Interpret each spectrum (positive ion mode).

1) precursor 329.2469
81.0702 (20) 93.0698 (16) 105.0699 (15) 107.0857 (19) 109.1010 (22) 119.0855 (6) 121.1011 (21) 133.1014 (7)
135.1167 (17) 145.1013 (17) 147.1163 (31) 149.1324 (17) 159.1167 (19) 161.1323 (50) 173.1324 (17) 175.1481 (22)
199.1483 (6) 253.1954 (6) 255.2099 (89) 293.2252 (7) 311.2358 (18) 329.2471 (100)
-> Ion formula C22H33O2+; adduct and structure open. (p = 1.00). tR 4.5 min.
Fragment ions: 81.0702 C6H9+ | 93.0698 C7H9+ | 105.0699 C8H9+ | 107.0857 C8H11+ | 109.1010 C8H13+ | 119.0855 C9H11+ | 121.1011 C9H13+ | 133.1014 C10H13+ | 135.1167 C10H15+ | 145.1013 C11H13+ | 147.1163 C11H15+ | 149.1324 C11H17+ | 159.1167 C12H15+ | 161.1323 C12H17+ | 173.1324 C13H17+ | 175.1481 C13H19+ | 199.1483 C15H19+ | 253.1954 C19H25+ (C3H8O2 lost) | 255.2099 C19H27+ (C3H6O2 lost) | 293.2252 C22H29+ (2 H2O lost) | 311.2358 C22H31O+ (H2O lost) | 329.2471 precursor

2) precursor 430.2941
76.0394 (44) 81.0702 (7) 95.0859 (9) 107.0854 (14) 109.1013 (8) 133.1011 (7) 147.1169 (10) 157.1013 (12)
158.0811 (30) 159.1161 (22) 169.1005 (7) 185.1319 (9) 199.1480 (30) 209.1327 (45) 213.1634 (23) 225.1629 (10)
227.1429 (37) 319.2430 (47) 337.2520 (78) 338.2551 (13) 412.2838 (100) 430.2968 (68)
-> Level 2: glycocholic acid | C26H43NO6 | [M+H-2H2O]+ | CC(CCC(=O)NCC(=O)O)C1CCC2C3C(O)CC4CC(O)CCC4(C)C3CC(O)C12C. Belongs to Lipids and lipid-like molecules / Steroids and steroid derivatives. tR 4.5 min.
Fragment ions: 76.0394 C2H6NO2+ | 81.0702 C6H9+ | 95.0859 C7H11+ | 107.0854 C8H11+ | 109.1013 C8H13+ | 133.1011 C10H13+ | 147.1169 C11H15+ | 157.1013 C12H13+ | 158.0811 C7H12NO3+ from *C(C)CCC(=O)NCC(=O)O | 159.1161 C12H15+ | 169.1005 C13H13+ | 185.1319 C14H17+ | 199.1480 C15H19+ | 209.1327 C16H17+ | 213.1634 C16H21+ | 225.1629 C17H21+ | 227.1429 C16H19O+ | 319.2430 C24H31+ | 337.2520 C24H33O+ (C2H7NO3 lost) | 412.2838 C26H38NO3+ (H2O lost) | 430.2968 precursor

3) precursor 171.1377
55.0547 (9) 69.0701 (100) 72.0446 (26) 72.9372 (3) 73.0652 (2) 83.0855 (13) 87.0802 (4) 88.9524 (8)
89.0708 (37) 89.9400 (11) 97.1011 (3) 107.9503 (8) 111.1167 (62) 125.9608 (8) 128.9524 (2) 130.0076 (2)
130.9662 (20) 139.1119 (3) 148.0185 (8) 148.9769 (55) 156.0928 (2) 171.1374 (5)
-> Ion formula C10H19O2+; adduct and structure open. (p = 0.96). tR 4.5 min.
Fragment ions: 55.0547 C4H7+ | 69.0701 C5H9+ | 83.0855 C6H11+ (C4H8O2 lost) | 111.1167 C8H15+ (C2H4O2 lost) | 171.1374 precursor

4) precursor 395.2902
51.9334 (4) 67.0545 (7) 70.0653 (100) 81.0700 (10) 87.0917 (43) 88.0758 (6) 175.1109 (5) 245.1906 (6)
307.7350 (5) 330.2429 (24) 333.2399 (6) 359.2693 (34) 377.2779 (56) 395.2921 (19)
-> Likely formula C22H38N2O4 ([M+H]+, ion C22H39N2O4+). (p = 0.82). tR 4.5 min.
Fragment ions: 67.0545 C5H7+ | 70.0653 C4H8N+ | 81.0700 C6H9+ | 87.0917 C4H11N2+ | 88.0758 C4H10NO+ | 175.1109 C12H15O+ | 245.1906 C17H25O+ | 330.2429 C21H32NO2+ (CH7NO2 lost) | 359.2693 C22H35N2O2+ (2 H2O lost) | 377.2779 C22H37N2O3+ (H2O lost) | 395.2921 precursor

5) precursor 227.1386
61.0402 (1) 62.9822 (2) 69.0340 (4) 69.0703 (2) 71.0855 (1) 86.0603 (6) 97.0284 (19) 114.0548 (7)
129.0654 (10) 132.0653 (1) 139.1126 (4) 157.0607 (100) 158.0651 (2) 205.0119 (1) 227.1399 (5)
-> Ion formula C11H19N2O3+; adduct and structure open. Class: Diazines. (p = 1.00). tR 4.5 min.
Fragment ions: 69.0340 C4H5O+ | 86.0603 C4H8NO+ | 97.0284 C5H5O2+ | 114.0548 C5H8NO2+ | 129.0654 C5H9N2O2+ (C6H10O lost) | 157.0607 C6H9N2O3+ (C5H10 lost) | 227.1399 precursor

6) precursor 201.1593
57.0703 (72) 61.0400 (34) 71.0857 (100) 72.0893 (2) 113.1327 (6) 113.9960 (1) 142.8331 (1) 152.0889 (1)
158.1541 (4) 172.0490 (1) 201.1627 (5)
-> Likely formula C10H20N2O2 ([M+H]+, ion C10H21N2O2+). (p = 0.89). tR 4.5 min.
Fragment ions: 57.0703 C4H9+ | 71.0857 C5H11+ | 113.1327 C8H17+ (C2H4N2O2 lost) | 158.1541 C9H20NO+ (HNCO lost)

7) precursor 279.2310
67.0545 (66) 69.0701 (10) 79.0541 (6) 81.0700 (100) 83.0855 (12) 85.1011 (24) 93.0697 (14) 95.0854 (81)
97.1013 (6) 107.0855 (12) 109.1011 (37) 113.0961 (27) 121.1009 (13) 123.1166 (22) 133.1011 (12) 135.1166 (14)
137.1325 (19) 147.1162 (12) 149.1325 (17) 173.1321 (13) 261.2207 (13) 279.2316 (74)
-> Ion formula C18H31O2+; adduct and structure open. Class: Fatty Acyls. (p = 1.00). tR 4.6 min.
Fragment ions: 67.0545 C5H7+ | 69.0701 C5H9+ | 79.0541 C6H7+ | 81.0700 C6H9+ | 83.0855 C6H11+ | 85.1011 C6H13+ | 93.0697 C7H9+ | 95.0854 C7H11+ | 97.1013 C7H13+ | 107.0855 C8H11+ | 109.1011 C8H13+ | 113.0961 C7H13O+ | 121.1009 C9H13+ | 123.1166 C9H15+ | 133.1011 C10H13+ | 135.1166 C10H15+ | 137.1325 C10H17+ | 147.1162 C11H15+ | 149.1325 C11H17+ | 261.2207 C18H29O+ (H2O lost) | 279.2316 precursor

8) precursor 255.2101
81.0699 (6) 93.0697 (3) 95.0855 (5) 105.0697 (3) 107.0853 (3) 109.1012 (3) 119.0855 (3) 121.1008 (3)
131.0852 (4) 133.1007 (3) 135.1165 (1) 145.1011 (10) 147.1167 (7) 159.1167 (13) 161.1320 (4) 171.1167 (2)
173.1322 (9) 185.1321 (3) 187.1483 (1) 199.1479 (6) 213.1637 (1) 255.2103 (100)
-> Ion formula C19H27+; adduct and structure open. (p = 1.00). tR 4.6 min.
Fragment ions: 81.0699 C6H9+ | 93.0697 C7H9+ | 95.0855 C7H11+ | 105.0697 C8H9+ | 107.0853 C8H11+ | 109.1012 C8H13+ | 119.0855 C9H11+ | 121.1008 C9H13+ | 131.0852 C10H11+ | 133.1007 C10H13+ | 135.1165 C10H15+ | 145.1011 C11H13+ | 147.1167 C11H15+ | 159.1167 C12H15+ (C7H12 lost) | 161.1320 C12H17+ (C7H10 lost) | 171.1167 C13H15+ (C6H12 lost) | 173.1322 C13H17+ (C6H10 lost) | 185.1321 C14H17+ (C5H10 lost) | 187.1483 C14H19+ (C5H8 lost) | 199.1479 C15H19+ (C4H8 lost) | 213.1637 C16H21+ (C3H6 lost) | 255.2103 precursor

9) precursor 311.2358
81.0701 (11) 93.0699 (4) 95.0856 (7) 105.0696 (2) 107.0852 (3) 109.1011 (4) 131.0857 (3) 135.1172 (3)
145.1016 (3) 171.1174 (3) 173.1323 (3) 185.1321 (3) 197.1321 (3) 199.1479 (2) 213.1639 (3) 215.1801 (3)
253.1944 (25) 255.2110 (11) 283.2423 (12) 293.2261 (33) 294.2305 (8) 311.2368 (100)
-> Tentative composition C22H31O+. (p = 0.50). tR 4.6 min.
Fragment ions: 81.0701 C6H9+ | 93.0699 C7H9+ | 95.0856 C7H11+ | 105.0696 C8H9+ | 107.0852 C8H11+ | 109.1011 C8H13+ | 131.0857 C10H11+ | 135.1172 C10H15+ | 145.1016 C11H13+ | 171.1174 C13H15+ | 173.1323 C13H17+ | 185.1321 C14H17+ | 197.1321 C15H17+ | 199.1479 C15H19+ | 213.1639 C16H21+ (C6H10O lost) | 215.1801 C16H23+ (C6H8O lost) | 253.1944 C19H25+ (C3H6O lost) | 255.2110 C19H27+ (C3H4O lost) | 283.2423 C21H31+ (CO lost) | 293.2261 C22H29+ (H2O lost) | 311.2368 precursor

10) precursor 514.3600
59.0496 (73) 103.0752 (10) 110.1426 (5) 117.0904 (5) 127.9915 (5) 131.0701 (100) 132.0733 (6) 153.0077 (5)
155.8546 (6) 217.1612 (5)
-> Likely formula C24H48O10 ([M+NH4]+, ion C24H52NO10+). (p = 0.97). tR 4.6 min.
Structure candidates for C24H48O10 [M+NH4]+, most likely first: CC(O)COC(C)COC(C)COC(C)COC(C)COC(C)COC(C)COC(C)C(=O)O (in silico) (0.16) | CC(O)COC(C)COC(C)COC(C)C(=O)OC(C)COC(C)COC(C)COC(C)CO (0.08) | CC(O)COC(C)COC(C)COC(C)COC(C)COC(C)COC(C)COCCC(=O)O (0.04) | other (0.72)
Fragment ions: 59.0496 C3H7O+ | 103.0752 C5H11O2+ | 117.0904 C6H13O2+ | 131.0701 C6H11O3+

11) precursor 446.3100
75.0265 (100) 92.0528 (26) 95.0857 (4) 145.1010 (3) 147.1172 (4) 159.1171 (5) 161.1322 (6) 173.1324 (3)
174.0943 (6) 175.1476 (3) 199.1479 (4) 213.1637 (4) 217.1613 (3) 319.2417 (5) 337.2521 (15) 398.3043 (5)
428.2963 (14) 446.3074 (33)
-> Tentative composition C27H44NO2S+. (p = 0.72). tR 4.8 min.
Structure candidates, most likely first: CSCCNC(=O)CCC(C)C1CCC2C3C(O)C(O)C4CC(O)CCC4(C)C3CCC12C as [M+H-2H2O]+ (0.17) | CSCCNC(=O)CCC(C)C1CCC2C3C(O)CC4CC(=O)CCC4(C)C3CCC12C as [M+H-H2O]+ (in silico) (0.06) | other (0.77)
Fragment ions: 75.0265 C3H7S+ | 92.0528 C3H10NS+ | 159.1171 C12H15+ | 161.1322 C12H17+ | 174.0943 C8H16NOS+ | 319.2417 C24H31+ | 337.2521 C24H33O+ | 398.3043 C26H40NO2+ (CH4S lost) | 428.2963 C27H42NOS+ (H2O lost) | 446.3074 precursor

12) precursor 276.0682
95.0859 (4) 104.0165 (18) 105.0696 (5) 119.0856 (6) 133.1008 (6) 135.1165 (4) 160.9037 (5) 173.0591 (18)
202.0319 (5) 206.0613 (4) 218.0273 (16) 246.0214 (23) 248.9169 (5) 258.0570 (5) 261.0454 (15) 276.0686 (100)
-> Likely formula C14H13NO3S ([M+H]+, ion C14H14NO3S+). (p = 0.73). tR 4.8 min.
Fragment ions: 104.0165 C3H6NOS+ | 105.0696 C8H9+ | 119.0856 C9H11+ | 173.0591 C11H9O2+ | 202.0319 C11H8NOS+ (C3H6O2 lost) | 218.0273 C11H8NO2S+ (C3H6O lost) | 246.0214 C12H8NO3S+ (C2H6 lost) | 258.0570 C14H12NO2S+ (H2O lost) | 261.0454 C13H11NO3S+• | 276.0686 precursor

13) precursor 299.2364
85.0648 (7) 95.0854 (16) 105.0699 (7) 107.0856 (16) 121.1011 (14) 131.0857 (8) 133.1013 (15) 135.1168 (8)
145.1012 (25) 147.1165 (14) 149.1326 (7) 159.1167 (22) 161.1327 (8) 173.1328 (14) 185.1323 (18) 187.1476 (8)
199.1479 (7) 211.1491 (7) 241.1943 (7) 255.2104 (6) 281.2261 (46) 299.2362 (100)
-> Ion formula C21H31O+; adduct and structure open. Class: Steroids and steroid derivatives. (p = 1.00). tR 4.8 min.
Fragment ions: 85.0648 C5H9O+ | 95.0854 C7H11+ | 105.0699 C8H9+ | 107.0856 C8H11+ | 121.1011 C9H13+ | 131.0857 C10H11+ | 133.1013 C10H13+ | 135.1168 C10H15+ | 145.1012 C11H13+ | 147.1165 C11H15+ | 149.1326 C11H17+ | 159.1167 C12H15+ | 161.1327 C12H17+ | 173.1328 C13H17+ | 185.1323 C14H17+ | 187.1476 C14H19+ | 199.1479 C15H19+ | 241.1943 C18H25+ (C3H6O lost) | 255.2104 C19H27+ (C2H4O lost) | 281.2261 C21H29+ (H2O lost) | 299.2362 precursor

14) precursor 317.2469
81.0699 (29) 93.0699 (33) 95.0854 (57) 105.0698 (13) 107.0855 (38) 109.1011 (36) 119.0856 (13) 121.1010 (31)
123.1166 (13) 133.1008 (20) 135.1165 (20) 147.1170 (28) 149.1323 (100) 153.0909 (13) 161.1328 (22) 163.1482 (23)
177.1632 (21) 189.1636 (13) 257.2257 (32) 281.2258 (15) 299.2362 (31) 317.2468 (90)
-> Ion formula C21H33O2+; adduct and structure open. (p = 1.00). tR 4.8 min.
Fragment ions: 81.0699 C6H9+ | 93.0699 C7H9+ | 95.0854 C7H11+ | 105.0698 C8H9+ | 107.0855 C8H11+ | 109.1011 C8H13+ | 119.0856 C9H11+ | 121.1010 C9H13+ | 123.1166 C9H15+ | 133.1008 C10H13+ | 135.1165 C10H15+ | 147.1170 C11H15+ | 149.1323 C11H17+ | 153.0909 C9H13O2+ | 161.1328 C12H17+ | 163.1482 C12H19+ | 177.1632 C13H21+ | 189.1636 C14H21+ | 257.2257 C19H29+ (C2H4O2 lost) | 281.2258 C21H29+ (2 H2O lost) | 299.2362 C21H31O+ (H2O lost) | 317.2468 precursor

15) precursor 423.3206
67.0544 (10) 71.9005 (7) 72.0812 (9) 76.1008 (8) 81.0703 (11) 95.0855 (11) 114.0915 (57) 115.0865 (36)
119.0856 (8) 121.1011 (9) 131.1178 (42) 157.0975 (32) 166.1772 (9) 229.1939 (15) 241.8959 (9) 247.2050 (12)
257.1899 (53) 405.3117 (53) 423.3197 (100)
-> Likely formula C24H42N2O4 ([M+H]+, ion C24H43N2O4+). (p = 0.85). tR 4.9 min.
Fragment ions: 67.0544 C5H7+ | 72.0812 C4H10N+ | 81.0703 C6H9+ | 95.0855 C7H11+ | 114.0915 C6H12NO+ | 115.0865 C5H11N2O+ | 119.0856 C9H11+ | 121.1011 C9H13+ | 131.1178 C6H15N2O+ | 157.0975 C7H13N2O2+ | 229.1939 C17H25+ | 247.2050 C17H27O+ | 405.3117 C24H41N2O3+ (H2O lost) | 423.3197 precursor

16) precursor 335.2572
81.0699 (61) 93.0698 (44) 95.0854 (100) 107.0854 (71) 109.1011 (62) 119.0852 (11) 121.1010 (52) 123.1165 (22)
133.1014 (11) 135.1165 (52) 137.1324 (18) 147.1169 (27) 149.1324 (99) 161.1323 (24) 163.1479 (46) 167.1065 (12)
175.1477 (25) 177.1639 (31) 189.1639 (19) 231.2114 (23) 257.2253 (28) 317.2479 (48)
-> Ion formula C21H35O3+; adduct and structure open. (p = 1.00). tR 4.9 min.
Fragment ions: 81.0699 C6H9+ | 93.0698 C7H9+ | 95.0854 C7H11+ | 107.0854 C8H11+ | 109.1011 C8H13+ | 119.0852 C9H11+ | 121.1010 C9H13+ | 123.1165 C9H15+ | 133.1014 C10H13+ | 135.1165 C10H15+ | 137.1324 C10H17+ | 147.1169 C11H15+ | 149.1324 C11H17+ | 161.1323 C12H17+ | 163.1479 C12H19+ | 167.1065 C10H15O2+ | 175.1477 C13H19+ | 177.1639 C13H21+ | 189.1639 C14H21+ | 231.2114 C17H27+ | 257.2253 C19H29+ (C2H6O3 lost) | 317.2479 C21H33O2+ (H2O lost)

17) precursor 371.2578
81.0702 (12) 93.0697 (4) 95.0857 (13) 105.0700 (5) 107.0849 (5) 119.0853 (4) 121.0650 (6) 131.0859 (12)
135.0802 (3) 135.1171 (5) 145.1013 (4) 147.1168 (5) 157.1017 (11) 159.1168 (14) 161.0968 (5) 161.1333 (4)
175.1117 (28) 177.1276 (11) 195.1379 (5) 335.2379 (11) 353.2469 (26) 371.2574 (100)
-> Ion formula C24H35O3+; adduct and structure open. Class: Steroids and steroid derivatives. (p = 1.00). tR 4.9 min.
Structure candidates for C24H34O3 [M+H]+, most likely first: CC(CCC(=O)O)C1CCC2C3C(=O)C=C4C=CCCC4(C)C3CCC12C (in silico) (0.05) | 3-Oxo-5beta-chola-7,9(11)-dien-24-oic Acid, CC(CCC(=O)O)C1CCC2C3=CCC4CC(=O)CCC4(C)C3=CCC21C (0.05) | other (0.90)
Fragment ions: 81.0702 C6H9+ | 93.0697 C7H9+ | 95.0857 C7H11+ | 105.0700 C8H9+ | 107.0849 C8H11+ | 119.0853 C9H11+ | 121.0650 C8H9O+ | 131.0859 C10H11+ | 135.0802 C9H11O+ | 135.1171 C10H15+ | 145.1013 C11H13+ | 147.1168 C11H15+ | 157.1017 C12H13+ | 159.1168 C12H15+ | 161.0968 C11H13O+ | 175.1117 C12H15O+ | 177.1276 C12H17O+ | 195.1379 C12H19O2+ | 335.2379 C24H31O+ (2 H2O lost) | 353.2469 C24H33O2+ (H2O lost) | 371.2574 precursor

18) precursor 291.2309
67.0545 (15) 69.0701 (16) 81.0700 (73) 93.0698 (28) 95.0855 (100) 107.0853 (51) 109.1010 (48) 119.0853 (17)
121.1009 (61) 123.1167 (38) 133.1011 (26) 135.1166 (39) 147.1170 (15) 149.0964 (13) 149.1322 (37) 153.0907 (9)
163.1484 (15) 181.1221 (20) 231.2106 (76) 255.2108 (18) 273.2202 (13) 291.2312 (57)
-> Ion formula C19H31O2+; adduct and structure open. (p = 0.99). tR 4.9 min.
Structure candidates, most likely first: CC12CCC3C(CCC4CCCCC43C)C1CC(=O)OC2 as [M+H]+ (0.24) | CC1(O)CCC2C(CCC3CCCCC32C)C1CCC(=O)O as [M+H-H2O]+ (0.03) | other (0.73)
Fragment ions: 67.0545 C5H7+ | 69.0701 C5H9+ | 81.0700 C6H9+ | 93.0698 C7H9+ | 95.0855 C7H11+ | 107.0853 C8H11+ | 109.1010 C8H13+ | 119.0853 C9H11+ | 121.1009 C9H13+ | 123.1167 C9H15+ | 133.1011 C10H13+ | 135.1166 C10H15+ | 147.1170 C11H15+ | 149.0964 C10H13O+ | 149.1322 C11H17+ | 153.0907 C9H13O2+ | 163.1484 C12H19+ | 181.1221 C11H17O2+ | 231.2106 C17H27+ (C2H4O2 lost) | 255.2108 C19H27+ (2 H2O lost) | 273.2202 C19H29O+ (H2O lost) | 291.2312 precursor

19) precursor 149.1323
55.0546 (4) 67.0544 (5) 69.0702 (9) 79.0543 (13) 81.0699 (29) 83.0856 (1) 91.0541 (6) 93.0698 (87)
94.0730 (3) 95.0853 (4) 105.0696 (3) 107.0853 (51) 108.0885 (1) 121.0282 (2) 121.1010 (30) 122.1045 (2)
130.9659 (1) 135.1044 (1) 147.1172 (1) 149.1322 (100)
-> Ion formula C11H17+; adduct and structure open. (p = 1.00). tR 4.9 min.
Fragment ions: 55.0546 C4H7+ (C7H10 lost) | 67.0544 C5H7+ (C6H10 lost) | 69.0702 C5H9+ (C6H8 lost) | 79.0543 C6H7+ (C5H10 lost) | 81.0699 C6H9+ (C5H8 lost) | 91.0541 C7H7+ (C4H10 lost) | 93.0698 C7H9+ (C4H8 lost) | 95.0853 C7H11+ (C4H6 lost) | 107.0853 C8H11+ (C3H6 lost) | 121.1010 C9H13+ (C2H4 lost) | 149.1322 precursor

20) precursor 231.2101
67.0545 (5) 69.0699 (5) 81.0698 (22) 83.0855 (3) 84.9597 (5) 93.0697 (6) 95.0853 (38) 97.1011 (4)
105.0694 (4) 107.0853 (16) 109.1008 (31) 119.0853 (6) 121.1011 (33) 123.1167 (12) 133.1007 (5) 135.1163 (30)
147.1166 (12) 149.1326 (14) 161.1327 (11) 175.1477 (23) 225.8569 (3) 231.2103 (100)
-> Ion formula C17H27+; adduct and structure open. (p = 1.00). tR 4.9 min.
Fragment ions: 67.0545 C5H7+ | 69.0699 C5H9+ | 81.0698 C6H9+ | 83.0855 C6H11+ | 93.0697 C7H9+ | 95.0853 C7H11+ | 97.1011 C7H13+ | 105.0694 C8H9+ | 107.0853 C8H11+ | 109.1008 C8H13+ | 119.0853 C9H11+ | 121.1011 C9H13+ | 123.1167 C9H15+ | 133.1007 C10H13+ (C7H14 lost) | 135.1163 C10H15+ (C7H12 lost) | 147.1166 C11H15+ (C6H12 lost) | 149.1326 C11H17+ (C6H10 lost) | 161.1327 C12H17+ (C5H10 lost) | 175.1477 C13H19+ (C4H8 lost) | 231.2103 precursor

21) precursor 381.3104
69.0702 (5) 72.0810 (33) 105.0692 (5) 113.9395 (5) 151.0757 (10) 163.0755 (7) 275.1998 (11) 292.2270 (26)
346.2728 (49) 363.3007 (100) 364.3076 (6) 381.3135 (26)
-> Likely formula C22H40N2O3 ([M+H]+, ion C22H41N2O3+). (p = 0.93). tR 4.9 min.
Fragment ions: 69.0702 C5H9+ | 72.0810 C4H10N+ | 105.0692 C8H9+ | 151.0757 C9H11O2+ | 163.0755 C10H11O2+ | 292.2270 C18H30NO2+ (C4H11NO lost) | 346.2728 C22H36NO2+ (H2O + NH3 lost) | 363.3007 C22H39N2O2+ (H2O lost) | 381.3135 precursor

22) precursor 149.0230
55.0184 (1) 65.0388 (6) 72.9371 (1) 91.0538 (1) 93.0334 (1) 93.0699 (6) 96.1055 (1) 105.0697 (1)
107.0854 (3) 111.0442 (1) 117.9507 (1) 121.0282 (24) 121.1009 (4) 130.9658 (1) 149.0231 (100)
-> Ion formula C8H5O3+; adduct and structure open. (p = 1.00). tR 5.0 min.
Fragment ions: 65.0388 C5H5+ (C3O3 lost) | 93.0334 C6H5O+ (C2O2 lost) | 121.0282 C7H5O2+ (CO lost) | 149.0231 precursor

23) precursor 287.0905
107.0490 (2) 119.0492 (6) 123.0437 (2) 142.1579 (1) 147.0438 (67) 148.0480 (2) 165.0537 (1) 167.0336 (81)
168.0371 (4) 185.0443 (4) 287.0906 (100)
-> [M+H]+, C16H14O5, COc1cc(O)c2c(c1)OC(c1ccc(O)cc1)CC2=O, Sakuranetin [level 2]. tR 5.0 min.
Fragment ions: 107.0490 C7H7O+ | 119.0492 C8H7O+ | 123.0437 C7H7O2+ | 147.0438 C9H7O2+ | 165.0537 C9H9O3+ | 167.0336 C8H7O4+ | 287.0906 precursor

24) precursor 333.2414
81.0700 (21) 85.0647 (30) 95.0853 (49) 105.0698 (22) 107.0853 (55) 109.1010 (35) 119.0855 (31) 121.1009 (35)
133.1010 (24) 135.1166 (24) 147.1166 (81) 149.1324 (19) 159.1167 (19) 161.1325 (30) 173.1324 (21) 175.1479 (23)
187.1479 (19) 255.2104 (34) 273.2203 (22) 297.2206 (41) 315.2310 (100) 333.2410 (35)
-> Likely formula C21H32O3 ([M+H]+, ion C21H33O3+). (p = 0.87). tR 5.0 min.
Structure candidates for C21H32O3 [M+H]+, most likely first: Alfaxalone, CC(=O)C1CCC2C3CCC4CC(O)CCC4(C)C3C(=O)CC12C (0.24) | CC(=O)C1CCC2C3CCC4CCC(O)CC4(C)C3C(=O)CC12C (0.06) | CC(=O)C1CCC2C3CCC4CCCC(O)C4(C)C3C(=O)CC12C (0.05) | CC(=O)C1CCC2C3CCC4CC(O)C(=O)CC4(C)C3CCC12C (0.05) | CC(=O)C1CCC2(C)C(CCC3C4CCC(=O)OC4(C)CCC32)C1 (in silico) (0.03) | other (0.57)
Fragment ions: 81.0700 C6H9+ | 85.0647 C5H9O+ | 95.0853 C7H11+ | 105.0698 C8H9+ | 107.0853 C8H11+ | 109.1010 C8H13+ | 119.0855 C9H11+ | 121.1009 C9H13+ | 133.1010 C10H13+ | 135.1166 C10H15+ | 147.1166 C11H15+ | 149.1324 C11H17+ | 159.1167 C12H15+ | 161.1325 C12H17+ | 173.1324 C13H17+ | 175.1479 C13H19+ | 187.1479 C14H19+ | 255.2104 C19H27+ (C2H6O3 lost) | 273.2203 C19H29O+ (C2H4O2 lost) | 297.2206 C21H29O+ (2 H2O lost) | 315.2310 C21H31O2+ (H2O lost) | 333.2410 precursor

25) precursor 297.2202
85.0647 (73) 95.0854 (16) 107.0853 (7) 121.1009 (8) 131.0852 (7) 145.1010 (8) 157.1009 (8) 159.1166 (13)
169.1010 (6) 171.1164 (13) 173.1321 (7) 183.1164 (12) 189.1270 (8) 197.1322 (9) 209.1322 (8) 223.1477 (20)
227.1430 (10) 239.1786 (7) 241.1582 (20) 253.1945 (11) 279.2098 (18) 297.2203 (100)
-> Ion formula C21H29O+; adduct and structure open. Class: Steroids and steroid derivatives. (p = 0.96). tR 5.1 min.
Fragment ions: 85.0647 C5H9O+ | 95.0854 C7H11+ | 107.0853 C8H11+ | 121.1009 C9H13+ | 131.0852 C10H11+ | 145.1010 C11H13+ | 157.1009 C12H13+ | 159.1166 C12H15+ | 169.1010 C13H13+ | 171.1164 C13H15+ | 173.1321 C13H17+ | 183.1164 C14H15+ | 189.1270 C13H17O+ | 197.1322 C15H17+ | 209.1322 C16H17+ (C5H12O lost) | 223.1477 C17H19+ (C4H10O lost) | 227.1430 C16H19O+ (C5H10 lost) | 239.1786 C18H23+ (C3H6O lost) | 241.1582 C17H21O+ (C4H8 lost) | 253.1945 C19H25+ (C2H4O lost) | 279.2098 C21H27+ (H2O lost) | 297.2203 precursor

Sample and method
Sample origin: Rattus
Acquired on: Q Exactive
Preparation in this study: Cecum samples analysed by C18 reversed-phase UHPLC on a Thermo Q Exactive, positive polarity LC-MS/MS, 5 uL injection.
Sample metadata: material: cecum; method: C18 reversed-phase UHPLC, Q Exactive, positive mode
Data set: SEED - Rat Cecum
